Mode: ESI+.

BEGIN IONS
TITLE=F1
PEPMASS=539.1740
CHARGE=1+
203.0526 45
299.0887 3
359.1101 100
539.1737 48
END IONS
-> Composition C23H32NaO13+; not identified further. tR 236 s.
Annotated peaks: m/z 539.1737 C23H32NaO13+ precursor; m/z 359.1101 C17H20NaO7+ loss of C6H12O6; m/z 203.0526 C6H12NaO6+

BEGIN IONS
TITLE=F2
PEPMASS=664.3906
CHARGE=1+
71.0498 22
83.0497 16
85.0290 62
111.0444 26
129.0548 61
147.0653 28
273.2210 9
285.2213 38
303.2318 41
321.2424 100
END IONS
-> Likely formula C32H54O13 ([M+NH4]+, ion C32H58NO13+). Likely class: Prenol lipids. tR 237 s.
Annotated peaks: m/z 321.2424 C20H33O3+; m/z 303.2318 C20H31O2+; m/z 285.2213 C20H29O+; m/z 273.2210 C19H29O+; m/z 147.0653 C6H11O4+; m/z 129.0548 C6H9O3+; m/z 111.0444 C6H7O2+; m/z 85.0290 C4H5O2+; m/z 83.0497 C5H7O+; m/z 71.0498 C4H7O+

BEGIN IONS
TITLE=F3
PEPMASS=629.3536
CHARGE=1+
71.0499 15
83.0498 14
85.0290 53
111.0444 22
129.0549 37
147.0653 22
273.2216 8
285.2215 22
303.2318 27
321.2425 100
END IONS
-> Composition C32H53O12+; not identified further. Likely class: Prenol lipids. tR 237 s.
Annotated peaks: m/z 321.2425 C20H33O3+; m/z 303.2318 C20H31O2+; m/z 285.2215 C20H29O+; m/z 273.2216 C19H29O+; m/z 147.0653 C6H11O4+; m/z 129.0549 C6H9O3+; m/z 111.0444 C6H7O2+; m/z 85.0290 C4H5O2+; m/z 83.0498 C5H7O+; m/z 71.0499 C4H7O+

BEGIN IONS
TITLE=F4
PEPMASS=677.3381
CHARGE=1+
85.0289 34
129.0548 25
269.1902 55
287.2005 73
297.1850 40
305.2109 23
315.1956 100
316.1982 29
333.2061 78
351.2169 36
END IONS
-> Likely formula C32H52O15 ([M+H]+, ion C32H53O15+). Likely class: Prenol lipids. tR 237 s.
Annotated peaks: m/z 351.2169 C20H31O5+; m/z 333.2061 C20H29O4+; m/z 315.1956 C20H27O3+; m/z 305.2109 C19H29O3+; m/z 297.1850 C20H25O2+; m/z 287.2005 C19H27O2+; m/z 269.1902 C19H25O+; m/z 129.0548 C6H9O3+; m/z 85.0289 C4H5O2+

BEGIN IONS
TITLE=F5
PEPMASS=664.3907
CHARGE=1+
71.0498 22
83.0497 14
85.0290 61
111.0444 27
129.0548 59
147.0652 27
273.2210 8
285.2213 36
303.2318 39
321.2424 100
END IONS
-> Likely formula C32H54O13 ([M+NH4]+, ion C32H58NO13+). Likely class: Prenol lipids. tR 238 s.
Annotated peaks: m/z 321.2424 C20H33O3+; m/z 303.2318 C20H31O2+; m/z 285.2213 C20H29O+; m/z 273.2210 C19H29O+; m/z 147.0652 C6H11O4+; m/z 129.0548 C6H9O3+; m/z 111.0444 C6H7O2+; m/z 85.0290 C4H5O2+; m/z 83.0497 C5H7O+; m/z 71.0498 C4H7O+

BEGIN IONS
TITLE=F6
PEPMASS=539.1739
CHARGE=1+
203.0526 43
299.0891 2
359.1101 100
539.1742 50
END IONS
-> Composition C23H32NaO13+; not identified further. tR 238 s.
Annotated peaks: m/z 539.1742 C23H32NaO13+ precursor; m/z 359.1101 C17H20NaO7+ loss of C6H12O6; m/z 203.0526 C6H12NaO6+

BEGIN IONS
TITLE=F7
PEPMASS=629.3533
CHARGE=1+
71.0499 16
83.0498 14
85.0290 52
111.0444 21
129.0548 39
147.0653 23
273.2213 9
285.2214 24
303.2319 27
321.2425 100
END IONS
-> Composition C32H53O12+; not identified further. Likely class: Prenol lipids. tR 238 s.
Annotated peaks: m/z 321.2425 C20H33O3+; m/z 303.2319 C20H31O2+; m/z 285.2214 C20H29O+; m/z 273.2213 C19H29O+; m/z 147.0653 C6H11O4+; m/z 129.0548 C6H9O3+; m/z 111.0444 C6H7O2+; m/z 85.0290 C4H5O2+; m/z 83.0498 C5H7O+; m/z 71.0499 C4H7O+

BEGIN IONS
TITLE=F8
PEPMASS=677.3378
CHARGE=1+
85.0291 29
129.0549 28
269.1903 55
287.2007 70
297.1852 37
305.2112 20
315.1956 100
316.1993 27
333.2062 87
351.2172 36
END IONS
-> Composition C32H53O15+; not identified further. Likely class: Prenol lipids. tR 238 s.
Annotated peaks: m/z 351.2172 C20H31O5+; m/z 333.2062 C20H29O4+; m/z 315.1956 C20H27O3+; m/z 305.2112 C19H29O3+; m/z 297.1852 C20H25O2+; m/z 287.2007 C19H27O2+; m/z 269.1903 C19H25O+; m/z 129.0549 C6H9O3+; m/z 85.0291 C4H5O2+

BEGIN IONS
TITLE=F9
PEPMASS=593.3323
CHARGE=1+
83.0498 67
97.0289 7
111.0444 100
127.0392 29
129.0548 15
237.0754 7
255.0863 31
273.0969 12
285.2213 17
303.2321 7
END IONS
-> Composition C32H49O10+; not identified further. tR 238 s.
Annotated peaks: m/z 303.2321 C20H31O2+; m/z 285.2213 C20H29O+; m/z 273.0969 C12H17O7+; m/z 255.0863 C12H15O6+; m/z 237.0754 C12H13O5+; m/z 129.0548 C6H9O3+; m/z 127.0392 C6H7O3+; m/z 111.0444 C6H7O2+; m/z 97.0289 C5H5O2+; m/z 83.0498 C5H7O+

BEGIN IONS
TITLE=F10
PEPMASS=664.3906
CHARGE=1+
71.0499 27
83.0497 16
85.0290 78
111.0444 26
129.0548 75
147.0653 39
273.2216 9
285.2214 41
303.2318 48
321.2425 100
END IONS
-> Likely formula C32H54O13 ([M+NH4]+, ion C32H58NO13+). Likely class: Prenol lipids. tR 239 s.
Annotated peaks: m/z 321.2425 C20H33O3+; m/z 303.2318 C20H31O2+; m/z 285.2214 C20H29O+; m/z 273.2216 C19H29O+; m/z 147.0653 C6H11O4+; m/z 129.0548 C6H9O3+; m/z 111.0444 C6H7O2+; m/z 85.0290 C4H5O2+; m/z 83.0497 C5H7O+; m/z 71.0499 C4H7O+

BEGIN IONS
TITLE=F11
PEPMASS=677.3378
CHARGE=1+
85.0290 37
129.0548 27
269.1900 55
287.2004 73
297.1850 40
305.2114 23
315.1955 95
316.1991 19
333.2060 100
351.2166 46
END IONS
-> Likely formula C32H52O15 ([M+H]+, ion C32H53O15+). Likely class: Prenol lipids. tR 239 s.
Annotated peaks: m/z 351.2166 C20H31O5+; m/z 333.2060 C20H29O4+; m/z 315.1955 C20H27O3+; m/z 305.2114 C19H29O3+; m/z 297.1850 C20H25O2+; m/z 287.2004 C19H27O2+; m/z 269.1900 C19H25O+; m/z 129.0548 C6H9O3+; m/z 85.0290 C4H5O2+

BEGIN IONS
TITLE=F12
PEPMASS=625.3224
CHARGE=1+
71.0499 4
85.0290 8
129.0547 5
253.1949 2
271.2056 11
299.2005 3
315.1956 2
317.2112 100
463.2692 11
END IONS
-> Composition C32H49O12+; not identified further. Likely class: Prenol lipids. tR 239 s.
Annotated peaks: m/z 463.2692 C26H39O7+ loss of C6H10O5; m/z 317.2112 C20H29O3+; m/z 271.2056 C19H27O+; m/z 129.0547 C6H9O3+; m/z 85.0290 C4H5O2+

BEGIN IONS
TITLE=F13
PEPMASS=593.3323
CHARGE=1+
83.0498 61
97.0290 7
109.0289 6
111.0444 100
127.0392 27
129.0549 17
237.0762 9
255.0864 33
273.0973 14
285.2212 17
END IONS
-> Composition C32H49O10+; not identified further. tR 240 s.
Annotated peaks: m/z 285.2212 C20H29O+; m/z 273.0973 C12H17O7+; m/z 255.0864 C12H15O6+; m/z 237.0762 C12H13O5+; m/z 129.0549 C6H9O3+; m/z 127.0392 C6H7O3+; m/z 111.0444 C6H7O2+; m/z 109.0289 C6H5O2+; m/z 97.0290 C5H5O2+; m/z 83.0498 C5H7O+

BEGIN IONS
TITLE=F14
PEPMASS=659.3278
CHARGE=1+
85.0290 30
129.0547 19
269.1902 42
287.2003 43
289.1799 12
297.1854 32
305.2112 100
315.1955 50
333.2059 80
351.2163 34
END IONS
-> Likely formula C32H50O14 ([M+H]+, ion C32H51O14+). Likely class: Prenol lipids. tR 240 s.
Annotated peaks: m/z 351.2163 C20H31O5+; m/z 333.2059 C20H29O4+; m/z 315.1955 C20H27O3+; m/z 305.2112 C19H29O3+; m/z 297.1854 C20H25O2+; m/z 289.1799 C18H25O3+; m/z 287.2003 C19H27O2+; m/z 269.1902 C19H25O+; m/z 129.0547 C6H9O3+; m/z 85.0290 C4H5O2+

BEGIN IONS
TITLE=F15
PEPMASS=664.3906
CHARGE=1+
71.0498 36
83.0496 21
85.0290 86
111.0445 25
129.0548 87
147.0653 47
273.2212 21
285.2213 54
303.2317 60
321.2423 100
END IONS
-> Likely formula C32H54O13 ([M+NH4]+, ion C32H58NO13+). Likely class: Prenol lipids. tR 240 s.
Annotated peaks: m/z 321.2423 C20H33O3+; m/z 303.2317 C20H31O2+; m/z 285.2213 C20H29O+; m/z 273.2212 C19H29O+; m/z 147.0653 C6H11O4+; m/z 129.0548 C6H9O3+; m/z 111.0445 C6H7O2+; m/z 85.0290 C4H5O2+; m/z 83.0496 C5H7O+; m/z 71.0498 C4H7O+

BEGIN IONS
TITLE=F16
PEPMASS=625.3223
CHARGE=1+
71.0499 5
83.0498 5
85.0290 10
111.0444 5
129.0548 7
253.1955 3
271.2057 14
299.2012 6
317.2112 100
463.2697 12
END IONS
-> Composition C32H49O12+; not identified further. Likely class: Prenol lipids. tR 240 s.
Annotated peaks: m/z 463.2697 C26H39O7+ loss of C6H10O5; m/z 317.2112 C20H29O3+; m/z 299.2012 C20H27O2+; m/z 271.2057 C19H27O+; m/z 129.0548 C6H9O3+; m/z 111.0444 C6H7O2+; m/z 85.0290 C4H5O2+; m/z 83.0498 C5H7O+; m/z 71.0499 C4H7O+

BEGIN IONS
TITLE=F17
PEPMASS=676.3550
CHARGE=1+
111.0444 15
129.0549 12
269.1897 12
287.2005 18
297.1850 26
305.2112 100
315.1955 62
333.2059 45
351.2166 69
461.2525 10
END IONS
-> Likely formula C32H50O14 ([M+NH4]+, ion C32H54NO14+). Likely class: Prenol lipids. tR 242 s.
Annotated peaks: m/z 351.2166 C20H31O5+; m/z 333.2059 C20H29O4+; m/z 315.1955 C20H27O3+; m/z 305.2112 C19H29O3+; m/z 297.1850 C20H25O2+; m/z 287.2005 C19H27O2+; m/z 269.1897 C19H25O+; m/z 129.0549 C6H9O3+; m/z 111.0444 C6H7O2+

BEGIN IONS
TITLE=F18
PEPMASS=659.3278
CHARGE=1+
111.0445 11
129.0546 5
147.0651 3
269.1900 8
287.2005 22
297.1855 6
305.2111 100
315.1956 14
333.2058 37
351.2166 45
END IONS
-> Composition C32H51O14+; not identified further. Likely class: Prenol lipids. tR 242 s.
Annotated peaks: m/z 351.2166 C20H31O5+; m/z 333.2058 C20H29O4+; m/z 315.1956 C20H27O3+; m/z 305.2111 C19H29O3+; m/z 297.1855 C20H25O2+; m/z 287.2005 C19H27O2+; m/z 269.1900 C19H25O+; m/z 129.0546 C6H9O3+; m/z 111.0445 C6H7O2+

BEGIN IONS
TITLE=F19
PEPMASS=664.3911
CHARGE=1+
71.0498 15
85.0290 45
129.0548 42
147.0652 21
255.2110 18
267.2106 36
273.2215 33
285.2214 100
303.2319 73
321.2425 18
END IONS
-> Likely formula C32H54O13 ([M+NH4]+, ion C32H58NO13+). Likely class: Prenol lipids. tR 242 s.
Annotated peaks: m/z 321.2425 C20H33O3+; m/z 303.2319 C20H31O2+; m/z 285.2214 C20H29O+; m/z 273.2215 C19H29O+; m/z 267.2106 C20H27+; m/z 255.2110 C19H27+; m/z 147.0652 C6H11O4+; m/z 129.0548 C6H9O3+; m/z 85.0290 C4H5O2+; m/z 71.0498 C4H7O+

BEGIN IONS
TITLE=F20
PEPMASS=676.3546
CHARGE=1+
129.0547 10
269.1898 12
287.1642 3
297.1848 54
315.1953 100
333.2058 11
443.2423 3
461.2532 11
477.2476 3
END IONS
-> Likely formula C32H50O14 ([M+NH4]+, ion C32H54NO14+). Likely class: Prenol lipids. tR 243 s.
Annotated peaks: m/z 333.2058 C20H29O4+; m/z 315.1953 C20H27O3+; m/z 297.1848 C20H25O2+; m/z 269.1898 C19H25O+; m/z 129.0547 C6H9O3+

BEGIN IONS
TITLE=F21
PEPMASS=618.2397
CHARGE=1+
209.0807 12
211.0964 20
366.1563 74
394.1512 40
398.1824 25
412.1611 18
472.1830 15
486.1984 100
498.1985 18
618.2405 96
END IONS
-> Level 4: C27H40NO15+. tR 243 s.
Annotated peaks: m/z 618.2405 C27H40NO15+ precursor; m/z 498.1985 C23H32NO11+ loss of C4H8O4; m/z 486.1984 C22H32NO11+ loss of C5H8O4; m/z 472.1830 C21H30NO11+ loss of C6H10O4; m/z 412.1611 C19H26NO9+; m/z 398.1824 C19H28NO8+; m/z 394.1512 C19H24NO8+; m/z 366.1563 C18H24NO7+; m/z 211.0964 C11H15O4+; m/z 209.0807 C11H13O4+

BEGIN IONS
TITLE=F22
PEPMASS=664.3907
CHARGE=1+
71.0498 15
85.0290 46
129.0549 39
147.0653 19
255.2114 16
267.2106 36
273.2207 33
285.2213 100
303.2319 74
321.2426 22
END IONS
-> Likely formula C32H54O13 ([M+NH4]+, ion C32H58NO13+). Likely class: Prenol lipids. tR 243 s.
Annotated peaks: m/z 321.2426 C20H33O3+; m/z 303.2319 C20H31O2+; m/z 285.2213 C20H29O+; m/z 273.2207 C19H29O+; m/z 267.2106 C20H27+; m/z 255.2114 C19H27+; m/z 147.0653 C6H11O4+; m/z 129.0549 C6H9O3+; m/z 85.0290 C4H5O2+; m/z 71.0498 C4H7O+

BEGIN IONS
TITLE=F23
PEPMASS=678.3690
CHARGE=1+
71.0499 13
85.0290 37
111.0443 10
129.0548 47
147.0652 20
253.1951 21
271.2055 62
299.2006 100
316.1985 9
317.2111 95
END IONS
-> Likely formula C32H52O14 ([M+NH4]+, ion C32H56NO14+). Likely class: Prenol lipids. tR 244 s.
Annotated peaks: m/z 317.2111 C20H29O3+; m/z 299.2006 C20H27O2+; m/z 271.2055 C19H27O+; m/z 253.1951 C19H25+; m/z 147.0652 C6H11O4+; m/z 129.0548 C6H9O3+; m/z 111.0443 C6H7O2+; m/z 85.0290 C4H5O2+; m/z 71.0499 C4H7O+

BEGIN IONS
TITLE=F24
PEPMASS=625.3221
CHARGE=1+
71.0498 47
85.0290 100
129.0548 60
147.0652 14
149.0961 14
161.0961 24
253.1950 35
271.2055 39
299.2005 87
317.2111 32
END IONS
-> Likely formula C32H48O12 ([M+H]+, ion C32H49O12+). Likely class: Prenol lipids. tR 244 s.
Annotated peaks: m/z 317.2111 C20H29O3+; m/z 299.2005 C20H27O2+; m/z 271.2055 C19H27O+; m/z 253.1950 C19H25+; m/z 161.0961 C11H13O+; m/z 149.0961 C10H13O+; m/z 147.0652 C6H11O4+; m/z 129.0548 C6H9O3+; m/z 85.0290 C4H5O2+; m/z 71.0498 C4H7O+

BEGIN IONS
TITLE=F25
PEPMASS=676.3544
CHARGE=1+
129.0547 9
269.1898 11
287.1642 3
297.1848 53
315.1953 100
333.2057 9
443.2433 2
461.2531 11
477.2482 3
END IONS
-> Likely formula C32H50O14 ([M+NH4]+, ion C32H54NO14+). Likely class: Prenol lipids. tR 244 s.
Annotated peaks: m/z 333.2057 C20H29O4+; m/z 315.1953 C20H27O3+; m/z 297.1848 C20H25O2+; m/z 269.1898 C19H25O+; m/z 129.0547 C6H9O3+

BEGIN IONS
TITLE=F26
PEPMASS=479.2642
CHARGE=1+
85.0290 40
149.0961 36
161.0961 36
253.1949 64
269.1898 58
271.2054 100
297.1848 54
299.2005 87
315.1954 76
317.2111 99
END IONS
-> Composition C26H39O8+; not identified further. Likely class: Prenol lipids. tR 244 s.
Annotated peaks: m/z 317.2111 C20H29O3+ loss of C6H10O5; m/z 315.1954 C20H27O3+ loss of C6H12O5; m/z 299.2005 C20H27O2+ loss of C6H12O6; m/z 297.1848 C20H25O2+ loss of C6H14O6; m/z 271.2054 C19H27O+; m/z 269.1898 C19H25O+; m/z 253.1949 C19H25+; m/z 161.0961 C11H13O+; m/z 149.0961 C10H13O+; m/z 85.0290 C4H5O2+

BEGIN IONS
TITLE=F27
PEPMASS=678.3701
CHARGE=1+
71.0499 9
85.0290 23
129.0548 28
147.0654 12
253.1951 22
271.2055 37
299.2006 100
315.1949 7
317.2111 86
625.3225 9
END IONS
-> Likely formula C32H52O14 ([M+NH4]+, ion C32H56NO14+). Likely class: Prenol lipids. tR 245 s.
Annotated peaks: m/z 625.3225 C32H49O12+ loss of 2 H2O + NH3; m/z 317.2111 C20H29O3+; m/z 315.1949 C20H27O3+; m/z 299.2006 C20H27O2+; m/z 271.2055 C19H27O+; m/z 253.1951 C19H25+; m/z 147.0654 C6H11O4+; m/z 129.0548 C6H9O3+; m/z 85.0290 C4H5O2+; m/z 71.0499 C4H7O+

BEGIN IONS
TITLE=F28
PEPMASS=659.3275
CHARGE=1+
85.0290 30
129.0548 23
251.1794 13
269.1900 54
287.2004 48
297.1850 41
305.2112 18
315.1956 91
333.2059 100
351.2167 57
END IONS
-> Likely formula C32H50O14 ([M+H]+, ion C32H51O14+). Likely class: Prenol lipids. tR 245 s.
Annotated peaks: m/z 351.2167 C20H31O5+; m/z 333.2059 C20H29O4+; m/z 315.1956 C20H27O3+; m/z 305.2112 C19H29O3+; m/z 297.1850 C20H25O2+; m/z 287.2004 C19H27O2+; m/z 269.1900 C19H25O+; m/z 251.1794 C19H23+; m/z 129.0548 C6H9O3+; m/z 85.0290 C4H5O2+

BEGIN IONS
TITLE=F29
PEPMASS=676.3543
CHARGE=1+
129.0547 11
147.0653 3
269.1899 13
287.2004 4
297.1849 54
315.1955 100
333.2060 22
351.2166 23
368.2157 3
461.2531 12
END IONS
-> Likely formula C32H50O14 ([M+NH4]+, ion C32H54NO14+). Likely class: Prenol lipids. tR 245 s.
Annotated peaks: m/z 351.2166 C20H31O5+; m/z 333.2060 C20H29O4+; m/z 315.1955 C20H27O3+; m/z 297.1849 C20H25O2+; m/z 269.1899 C19H25O+; m/z 129.0547 C6H9O3+

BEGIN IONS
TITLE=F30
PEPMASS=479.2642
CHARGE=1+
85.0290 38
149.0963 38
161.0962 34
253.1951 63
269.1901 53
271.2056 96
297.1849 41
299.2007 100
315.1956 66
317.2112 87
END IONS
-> Composition C26H39O8+; not identified further. Likely class: Prenol lipids. tR 245 s.
Annotated peaks: m/z 317.2112 C20H29O3+ loss of C6H10O5; m/z 315.1956 C20H27O3+ loss of C6H12O5; m/z 299.2007 C20H27O2+ loss of C6H12O6; m/z 297.1849 C20H25O2+ loss of C6H14O6; m/z 271.2056 C19H27O+; m/z 269.1901 C19H25O+; m/z 253.1951 C19H25+; m/z 161.0962 C11H13O+; m/z 149.0963 C10H13O+; m/z 85.0290 C4H5O2+

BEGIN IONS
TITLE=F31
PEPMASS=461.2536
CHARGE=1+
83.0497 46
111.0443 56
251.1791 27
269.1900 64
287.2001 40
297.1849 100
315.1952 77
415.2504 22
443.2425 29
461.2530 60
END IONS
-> Composition C26H37O7+; not identified further. Likely class: Prenol lipids. tR 246 s.
Annotated peaks: m/z 461.2530 C26H37O7+ precursor; m/z 443.2425 C26H35O6+ loss of H2O; m/z 415.2504 C25H35O5+ loss of CH2O2; m/z 315.1952 C20H27O3+ loss of C6H10O4; m/z 297.1849 C20H25O2+ loss of C6H12O5; m/z 287.2001 C19H27O2+ loss of C7H10O5; m/z 269.1900 C19H25O+ loss of C7H12O6; m/z 251.1791 C19H23+; m/z 111.0443 C6H7O2+; m/z 83.0497 C5H7O+

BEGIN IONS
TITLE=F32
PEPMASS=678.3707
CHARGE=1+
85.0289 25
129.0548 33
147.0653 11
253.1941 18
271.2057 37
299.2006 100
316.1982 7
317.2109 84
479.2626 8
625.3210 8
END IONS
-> Likely formula C32H52O14 ([M+NH4]+, ion C32H56NO14+). Likely class: Prenol lipids. tR 246 s.
Annotated peaks: m/z 625.3210 C32H49O12+ loss of 2 H2O + NH3; m/z 317.2109 C20H29O3+; m/z 299.2006 C20H27O2+; m/z 271.2057 C19H27O+; m/z 253.1941 C19H25+; m/z 147.0653 C6H11O4+; m/z 129.0548 C6H9O3+; m/z 85.0289 C4H5O2+

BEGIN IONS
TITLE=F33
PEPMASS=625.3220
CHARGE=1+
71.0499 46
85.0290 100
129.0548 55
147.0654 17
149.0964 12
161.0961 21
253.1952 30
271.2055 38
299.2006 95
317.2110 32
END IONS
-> Likely formula C32H48O12 ([M+H]+, ion C32H49O12+). Likely class: Prenol lipids. tR 246 s.
Annotated peaks: m/z 317.2110 C20H29O3+; m/z 299.2006 C20H27O2+; m/z 271.2055 C19H27O+; m/z 253.1952 C19H25+; m/z 161.0961 C11H13O+; m/z 149.0964 C10H13O+; m/z 147.0654 C6H11O4+; m/z 129.0548 C6H9O3+; m/z 85.0290 C4H5O2+; m/z 71.0499 C4H7O+

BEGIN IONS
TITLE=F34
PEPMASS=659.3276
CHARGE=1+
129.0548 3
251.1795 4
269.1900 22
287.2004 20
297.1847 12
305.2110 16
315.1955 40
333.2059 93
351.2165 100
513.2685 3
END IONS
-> Likely formula C32H50O14 ([M+H]+, ion C32H51O14+). Likely class: Prenol lipids. tR 246 s.
Annotated peaks: m/z 351.2165 C20H31O5+; m/z 333.2059 C20H29O4+; m/z 315.1955 C20H27O3+; m/z 305.2110 C19H29O3+; m/z 297.1847 C20H25O2+; m/z 287.2004 C19H27O2+; m/z 269.1900 C19H25O+

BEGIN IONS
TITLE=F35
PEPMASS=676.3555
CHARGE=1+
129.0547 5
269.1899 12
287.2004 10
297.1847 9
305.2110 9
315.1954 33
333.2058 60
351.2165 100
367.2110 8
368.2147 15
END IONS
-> Likely formula C32H50O14 ([M+NH4]+, ion C32H54NO14+). Likely class: Prenol lipids. tR 246 s.
Annotated peaks: m/z 368.2147 C27H28O+•; m/z 367.2110 C20H31O6+; m/z 351.2165 C20H31O5+; m/z 333.2058 C20H29O4+; m/z 315.1954 C20H27O3+; m/z 305.2110 C19H29O3+; m/z 297.1847 C20H25O2+; m/z 287.2004 C19H27O2+; m/z 269.1899 C19H25O+; m/z 129.0547 C6H9O3+

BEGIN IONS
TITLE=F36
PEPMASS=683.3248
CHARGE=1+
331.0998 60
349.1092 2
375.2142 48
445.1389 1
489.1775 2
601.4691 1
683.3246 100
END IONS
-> Likely formula C32H52O14 ([M+Na]+, ion C32H52NaO14+). Likely class: Prenol lipids. tR 247 s.
Annotated peaks: m/z 683.3246 C32H52NaO14+ precursor; m/z 375.2142 C20H32NaO5+; m/z 331.0998 C12H20NaO9+

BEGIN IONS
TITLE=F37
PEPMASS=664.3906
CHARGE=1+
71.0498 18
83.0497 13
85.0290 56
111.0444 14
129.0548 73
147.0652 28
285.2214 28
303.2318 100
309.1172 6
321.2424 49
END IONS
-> Likely formula C32H54O13 ([M+NH4]+, ion C32H58NO13+). Likely class: Prenol lipids. tR 247 s.
Annotated peaks: m/z 321.2424 C20H33O3+; m/z 309.1172 C12H21O9+; m/z 303.2318 C20H31O2+; m/z 285.2214 C20H29O+; m/z 147.0652 C6H11O4+; m/z 129.0548 C6H9O3+; m/z 111.0444 C6H7O2+; m/z 85.0290 C4H5O2+; m/z 83.0497 C5H7O+; m/z 71.0498 C4H7O+

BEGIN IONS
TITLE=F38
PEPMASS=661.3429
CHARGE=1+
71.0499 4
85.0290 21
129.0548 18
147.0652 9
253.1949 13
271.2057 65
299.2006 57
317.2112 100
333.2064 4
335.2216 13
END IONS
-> Composition C32H53O14+; not identified further. Likely class: Prenol lipids. tR 248 s.
Annotated peaks: m/z 335.2216 C20H31O4+; m/z 317.2112 C20H29O3+; m/z 299.2006 C20H27O2+; m/z 271.2057 C19H27O+; m/z 253.1949 C19H25+; m/z 147.0652 C6H11O4+; m/z 129.0548 C6H9O3+; m/z 85.0290 C4H5O2+; m/z 71.0499 C4H7O+

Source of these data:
Organism: Stokesia
Acquired on: Orbitrap Fusion
Material: leaf
Setting: botanical garden, adult live plants
Study: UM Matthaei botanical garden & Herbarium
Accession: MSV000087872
